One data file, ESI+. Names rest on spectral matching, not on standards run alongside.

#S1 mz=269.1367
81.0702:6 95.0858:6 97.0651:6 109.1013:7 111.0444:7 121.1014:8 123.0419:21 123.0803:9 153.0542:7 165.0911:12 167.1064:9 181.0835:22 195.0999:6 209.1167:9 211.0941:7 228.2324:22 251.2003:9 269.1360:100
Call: C12H22NaO5+; most likely C12H22O5 as [M+Na]+. No structure assigned. It comes off at 4.1 min.
Peaks:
  m/z 81.0702 C6H9+
  m/z 95.0858 C7H11+
  m/z 97.0651 C6H9O+
  m/z 109.1013 C8H13+
  m/z 111.0444 C6H7O2+
  m/z 123.0419 C5H8NaO2+
  m/z 165.0911 C10H13O2+
  m/z 167.1064 C10H15O2+
  m/z 181.0835 C8H14NaO3+
  m/z 195.0999 C9H16NaO3+
  m/z 209.1167 C12H17O3+
  m/z 211.0941 C9H16NaO4+
  m/z 269.1360 C12H22NaO5+ precursor

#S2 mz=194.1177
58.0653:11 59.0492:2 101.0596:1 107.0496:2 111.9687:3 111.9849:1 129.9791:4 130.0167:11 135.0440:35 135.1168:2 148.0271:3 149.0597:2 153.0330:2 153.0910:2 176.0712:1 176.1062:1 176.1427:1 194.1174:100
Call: The ion is C11H16NO2+. It comes off at 4.1 min.
Peaks:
  m/z 58.0653 C3H8N+
  m/z 59.0492 C3H7O+
  m/z 107.0496 C7H7O+
  m/z 135.0440 C8H7O2+
  m/z 135.1168 C10H15+
  m/z 149.0597 C9H9O2+
  m/z 153.0910 C9H13O2+
  m/z 194.1174 C11H16NO2+ precursor

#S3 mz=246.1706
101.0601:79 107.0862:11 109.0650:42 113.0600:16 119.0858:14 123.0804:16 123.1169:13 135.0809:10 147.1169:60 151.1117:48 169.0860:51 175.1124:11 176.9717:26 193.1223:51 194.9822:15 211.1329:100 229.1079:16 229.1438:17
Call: The ion is C12H24NO4+. It comes off at 4.2 min.
Peaks:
  m/z 101.0601 C5H9O2+
  m/z 107.0862 C8H11+
  m/z 109.0650 C7H9O+
  m/z 113.0600 C6H9O2+
  m/z 119.0858 C9H11+
  m/z 123.1169 C9H15+
  m/z 135.0809 C9H11O+
  m/z 147.1169 C11H15+
  m/z 151.1117 C10H15O+
  m/z 169.0860 C9H13O3+
  m/z 175.1124 C12H15O+
  m/z 193.1223 C12H17O2+
  m/z 211.1329 C12H19O3+
  m/z 229.1438 C12H21O4+

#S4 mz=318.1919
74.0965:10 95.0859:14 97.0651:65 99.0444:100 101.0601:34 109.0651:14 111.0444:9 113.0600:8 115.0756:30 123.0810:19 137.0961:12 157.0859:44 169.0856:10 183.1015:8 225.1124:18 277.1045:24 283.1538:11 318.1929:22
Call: The ion is C15H28NO6+. It comes off at 4.2 min.
Peaks:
  m/z 95.0859 C7H11+
  m/z 97.0651 C6H9O+
  m/z 99.0444 C5H7O2+
  m/z 101.0601 C5H9O2+
  m/z 109.0651 C7H9O+
  m/z 111.0444 C6H7O2+
  m/z 113.0600 C6H9O2+
  m/z 115.0756 C6H11O2+
  m/z 157.0859 C8H13O3+
  m/z 169.0856 C9H13O3+
  m/z 183.1015 C10H15O3+
  m/z 225.1124 C12H17O4+
  m/z 283.1538 C15H23O5+
  m/z 318.1929 C15H28NO6+ precursor

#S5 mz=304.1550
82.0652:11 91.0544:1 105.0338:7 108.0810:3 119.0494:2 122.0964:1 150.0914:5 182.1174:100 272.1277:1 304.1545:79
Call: Neutral formula C17H21NO4 ([M+H]+); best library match Cocaine, SMILES COC(=O)C1C(OC(=O)c2ccccc2)CC2CCC1N2C. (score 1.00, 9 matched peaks). It comes off at 4.2 min.
Peaks:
  m/z 82.0652 C5H8N+
  m/z 91.0544 C7H7+
  m/z 105.0338 C7H5O+ benzoyl
  m/z 108.0810 C7H10N+
  m/z 119.0494 C8H7O+
  m/z 122.0964 C8H12N+
  m/z 150.0914 C9H12NO+
  m/z 182.1174 C10H16NO2+
  m/z 272.1277 C16H18NO3+
  m/z 304.1545 C17H22NO4+ precursor

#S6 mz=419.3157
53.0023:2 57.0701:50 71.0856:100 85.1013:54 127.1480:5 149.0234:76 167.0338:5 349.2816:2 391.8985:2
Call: The ion is C26H43O4+. Likely class: Benzene and substituted derivatives. It comes off at 4.2 min.
Peaks:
  m/z 57.0701 C4H9+
  m/z 71.0856 C5H11+
  m/z 85.1013 C6H13+
  m/z 127.1480 C9H19+
  m/z 149.0234 C8H5O3+
  m/z 167.0338 C8H7O4+

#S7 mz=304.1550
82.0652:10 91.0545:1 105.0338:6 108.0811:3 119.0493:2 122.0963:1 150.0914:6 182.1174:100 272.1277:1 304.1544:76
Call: C17H21NO4, seen as [M+H]+. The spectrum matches Cocaine, COC(=O)C1C(OC(=O)c2ccccc2)CC2CCC1N2C (MSI level 2). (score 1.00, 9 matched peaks). It comes off at 4.3 min.
Peaks:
  m/z 82.0652 C5H8N+
  m/z 91.0545 C7H7+
  m/z 105.0338 C7H5O+ benzoyl
  m/z 108.0811 C7H10N+
  m/z 119.0493 C8H7O+
  m/z 122.0963 C8H12N+
  m/z 150.0914 C9H12NO+
  m/z 182.1174 C10H16NO2+
  m/z 272.1277 C16H18NO3+
  m/z 304.1544 C17H22NO4+ precursor

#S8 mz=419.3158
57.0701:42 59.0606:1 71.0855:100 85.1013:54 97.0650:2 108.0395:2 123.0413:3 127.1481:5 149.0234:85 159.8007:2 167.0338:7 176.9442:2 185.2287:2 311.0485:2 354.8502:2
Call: The ion is C26H43O4+. Likely class: Benzene and substituted derivatives. It comes off at 4.3 min.
Peaks:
  m/z 57.0701 C4H9+
  m/z 71.0855 C5H11+
  m/z 85.1013 C6H13+
  m/z 127.1481 C9H19+
  m/z 149.0234 C8H5O3+
  m/z 167.0338 C8H7O4+

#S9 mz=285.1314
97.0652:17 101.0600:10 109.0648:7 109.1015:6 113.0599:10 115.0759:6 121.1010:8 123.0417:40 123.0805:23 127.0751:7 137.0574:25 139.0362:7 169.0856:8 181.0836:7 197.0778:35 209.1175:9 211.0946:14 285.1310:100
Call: The ion is C12H22NaO6+. It comes off at 4.3 min.
Peaks:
  m/z 97.0652 C6H9O+
  m/z 101.0600 C5H9O2+
  m/z 109.0648 C7H9O+
  m/z 109.1015 C8H13+
  m/z 113.0599 C6H9O2+
  m/z 115.0759 C6H11O2+
  m/z 123.0417 C5H8NaO2+
  m/z 127.0751 C7H11O2+
  m/z 137.0574 C6H10NaO2+
  m/z 139.0362 C5H8NaO3+
  m/z 169.0856 C9H13O3+
  m/z 181.0836 C8H14NaO3+
  m/z 197.0778 C8H14NaO4+
  m/z 209.1175 C12H17O3+
  m/z 211.0946 C9H16NaO4+
  m/z 285.1310 C12H22NaO6+ precursor

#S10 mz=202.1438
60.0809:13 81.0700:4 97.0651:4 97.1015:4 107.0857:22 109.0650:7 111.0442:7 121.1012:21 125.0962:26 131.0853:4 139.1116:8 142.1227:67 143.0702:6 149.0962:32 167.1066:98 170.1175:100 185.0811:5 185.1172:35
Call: The ion is C10H20NO3+. It comes off at 4.3 min.
Peaks:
  m/z 60.0809 C3H10N+
  m/z 107.0857 C8H11+
  m/z 109.0650 C7H9O+
  m/z 111.0442 C6H7O2+
  m/z 125.0962 C8H13O+
  m/z 139.1116 C9H15O+
  m/z 142.1227 C8H16NO+
  m/z 143.0702 C7H11O3+
  m/z 149.0962 C10H13O+
  m/z 167.1066 C10H15O2+
  m/z 170.1175 C9H16NO2+
  m/z 185.1172 C10H17O3+

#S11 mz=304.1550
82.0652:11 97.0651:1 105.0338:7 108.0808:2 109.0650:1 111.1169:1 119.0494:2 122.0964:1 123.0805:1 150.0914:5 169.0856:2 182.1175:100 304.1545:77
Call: C17H21NO4, seen as [M+H]+. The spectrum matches Cocaine, COC(=O)C1C(OC(=O)c2ccccc2)CC2CCC1N2C (MSI level 2). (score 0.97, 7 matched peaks). It comes off at 4.4 min.
Peaks:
  m/z 82.0652 C5H8N+
  m/z 105.0338 C7H5O+ benzoyl
  m/z 108.0808 C7H10N+
  m/z 119.0494 C8H7O+
  m/z 122.0964 C8H12N+
  m/z 150.0914 C9H12NO+
  m/z 182.1175 C10H16NO2+
  m/z 304.1545 C17H22NO4+ precursor

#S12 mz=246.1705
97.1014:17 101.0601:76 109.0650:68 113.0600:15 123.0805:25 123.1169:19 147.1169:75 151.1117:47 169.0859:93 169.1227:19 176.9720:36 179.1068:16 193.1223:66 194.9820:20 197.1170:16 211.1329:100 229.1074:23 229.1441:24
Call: The ion is C12H24NO4+. It comes off at 4.4 min.
Peaks:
  m/z 97.1014 C7H13+
  m/z 101.0601 C5H9O2+
  m/z 109.0650 C7H9O+
  m/z 113.0600 C6H9O2+
  m/z 123.1169 C9H15+
  m/z 147.1169 C11H15+
  m/z 151.1117 C10H15O+
  m/z 169.0859 C9H13O3+
  m/z 169.1227 C10H17O2+
  m/z 179.1068 C11H15O2+
  m/z 193.1223 C12H17O2+
  m/z 197.1170 C11H17O3+
  m/z 211.1329 C12H19O3+
  m/z 229.1441 C12H21O4+

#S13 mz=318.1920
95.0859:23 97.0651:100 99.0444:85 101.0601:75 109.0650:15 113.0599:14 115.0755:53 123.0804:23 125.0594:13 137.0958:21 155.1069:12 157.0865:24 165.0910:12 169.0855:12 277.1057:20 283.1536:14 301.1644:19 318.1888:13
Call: The ion is C15H28NO6+. It comes off at 4.4 min.
Peaks:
  m/z 95.0859 C7H11+
  m/z 97.0651 C6H9O+
  m/z 99.0444 C5H7O2+
  m/z 101.0601 C5H9O2+
  m/z 109.0650 C7H9O+
  m/z 113.0599 C6H9O2+
  m/z 115.0755 C6H11O2+
  m/z 125.0594 C7H9O2+
  m/z 155.1069 C9H15O2+
  m/z 157.0865 C8H13O3+
  m/z 165.0910 C10H13O2+
  m/z 169.0855 C9H13O3+
  m/z 283.1536 C15H23O5+
  m/z 301.1644 C15H25O6+
  m/z 318.1888 C15H28NO6+ precursor

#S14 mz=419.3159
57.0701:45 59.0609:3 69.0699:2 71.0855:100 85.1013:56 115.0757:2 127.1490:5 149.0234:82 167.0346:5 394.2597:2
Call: The ion is C26H43O4+. Likely class: Benzene and substituted derivatives. It comes off at 4.4 min.
Peaks:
  m/z 57.0701 C4H9+
  m/z 71.0855 C5H11+
  m/z 85.1013 C6H13+
  m/z 127.1490 C9H19+
  m/z 149.0234 C8H5O3+
  m/z 167.0346 C8H7O4+

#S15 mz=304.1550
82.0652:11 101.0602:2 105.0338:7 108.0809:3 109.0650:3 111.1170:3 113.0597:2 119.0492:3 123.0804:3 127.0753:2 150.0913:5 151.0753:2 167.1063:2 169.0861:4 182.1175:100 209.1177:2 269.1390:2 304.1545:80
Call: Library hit: Cocaine; C17H21NO4; [M+H]+; COC(=O)C1C(OC(=O)c2ccccc2)CC2CCC1N2C. Stereochemistry is not determined. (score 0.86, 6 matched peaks). It comes off at 4.5 min.
Peaks:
  m/z 82.0652 C5H8N+
  m/z 105.0338 C7H5O+ benzoyl
  m/z 108.0809 C7H10N+
  m/z 119.0492 C8H7O+
  m/z 150.0913 C9H12NO+
  m/z 182.1175 C10H16NO2+
  m/z 304.1545 C17H22NO4+ precursor

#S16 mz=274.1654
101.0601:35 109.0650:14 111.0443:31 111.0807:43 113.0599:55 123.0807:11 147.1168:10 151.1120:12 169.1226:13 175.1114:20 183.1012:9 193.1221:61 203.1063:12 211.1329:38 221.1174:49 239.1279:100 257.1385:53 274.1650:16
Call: C13H24NO5+; most likely C13H20O5 as [M+NH4]+. No structure assigned. It comes off at 4.5 min.
Structure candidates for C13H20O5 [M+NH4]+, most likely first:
  CC1CC(C)(C2OC(=O)C(C)C(O)C2C)OC1=O, p=0.35
  CC(=O)C1(C)CC2(O)CC(C)(C(C)=O)OC2(C)O1, p=0.08
  none of these, p=0.57
Peaks:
  m/z 101.0601 C5H9O2+
  m/z 109.0650 C7H9O+
  m/z 111.0443 C6H7O2+
  m/z 111.0807 C7H11O+
  m/z 113.0599 C6H9O2+
  m/z 147.1168 C11H15+
  m/z 151.1120 C10H15O+
  m/z 169.1226 C10H17O2+
  m/z 175.1114 C12H15O+
  m/z 183.1012 C10H15O3+
  m/z 193.1221 C12H17O2+
  m/z 203.1063 C13H15O2+
  m/z 211.1329 C12H19O3+
  m/z 221.1174 C13H17O3+
  m/z 239.1279 C13H19O4+
  m/z 257.1385 C13H21O5+
  m/z 274.1650 C13H24NO5+ precursor

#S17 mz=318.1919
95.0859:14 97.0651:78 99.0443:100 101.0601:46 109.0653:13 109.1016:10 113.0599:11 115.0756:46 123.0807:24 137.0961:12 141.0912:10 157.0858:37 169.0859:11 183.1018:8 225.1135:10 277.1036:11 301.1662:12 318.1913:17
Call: The ion is C15H28NO6+. It comes off at 4.5 min.
Peaks:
  m/z 95.0859 C7H11+
  m/z 97.0651 C6H9O+
  m/z 99.0443 C5H7O2+
  m/z 101.0601 C5H9O2+
  m/z 109.0653 C7H9O+
  m/z 109.1016 C8H13+
  m/z 113.0599 C6H9O2+
  m/z 115.0756 C6H11O2+
  m/z 141.0912 C8H13O2+
  m/z 157.0858 C8H13O3+
  m/z 169.0859 C9H13O3+
  m/z 183.1018 C10H15O3+
  m/z 301.1662 C15H25O6+
  m/z 318.1913 C15H28NO6+ precursor

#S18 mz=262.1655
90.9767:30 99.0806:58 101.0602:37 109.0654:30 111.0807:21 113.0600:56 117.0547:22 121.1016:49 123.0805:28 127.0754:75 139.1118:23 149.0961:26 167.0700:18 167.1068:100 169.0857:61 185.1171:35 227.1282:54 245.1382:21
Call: C12H24NO5+; most likely C12H20O5 as [M+NH4]+. No structure assigned. It comes off at 4.5 min.
Peaks:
  m/z 99.0806 C6H11O+
  m/z 101.0602 C5H9O2+
  m/z 109.0654 C7H9O+
  m/z 111.0807 C7H11O+
  m/z 113.0600 C6H9O2+
  m/z 117.0547 C5H9O3+
  m/z 127.0754 C7H11O2+
  m/z 139.1118 C9H15O+
  m/z 149.0961 C10H13O+
  m/z 167.0700 C9H11O3+
  m/z 167.1068 C10H15O2+
  m/z 169.0857 C9H13O3+
  m/z 185.1171 C10H17O3+
  m/z 227.1282 C12H19O4+
  m/z 245.1382 C12H21O5+

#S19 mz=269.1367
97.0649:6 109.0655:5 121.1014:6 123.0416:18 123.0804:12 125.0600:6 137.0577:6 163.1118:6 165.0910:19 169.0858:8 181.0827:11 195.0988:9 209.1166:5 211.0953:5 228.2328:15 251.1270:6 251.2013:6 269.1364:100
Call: C12H22NaO5+; most likely C12H22O5 as [M+Na]+. No structure assigned. It comes off at 4.5 min.
Peaks:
  m/z 97.0649 C6H9O+
  m/z 109.0655 C7H9O+
  m/z 123.0416 C5H8NaO2+
  m/z 125.0600 C7H9O2+
  m/z 137.0577 C6H10NaO2+
  m/z 163.1118 C11H15O+
  m/z 165.0910 C10H13O2+
  m/z 169.0858 C9H13O3+
  m/z 195.0988 C9H16NaO3+
  m/z 209.1166 C12H17O3+
  m/z 211.0953 C9H16NaO4+
  m/z 269.1364 C12H22NaO5+ precursor

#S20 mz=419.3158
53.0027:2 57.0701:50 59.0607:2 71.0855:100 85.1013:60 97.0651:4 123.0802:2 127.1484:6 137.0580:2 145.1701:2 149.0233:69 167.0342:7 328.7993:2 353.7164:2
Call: The ion is C26H43O4+. It comes off at 4.5 min.
Peaks:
  m/z 57.0701 C4H9+
  m/z 71.0855 C5H11+
  m/z 85.1013 C6H13+
  m/z 127.1484 C9H19+
  m/z 149.0233 C8H5O3+
  m/z 167.0342 C8H7O4+

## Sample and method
MS platform: Q Exactive
This injection: method: positive mode, Q Exactive, MS2 DDA; run type: blank
Study: DOM LCMS Interlab Ring Trial - Lab 2
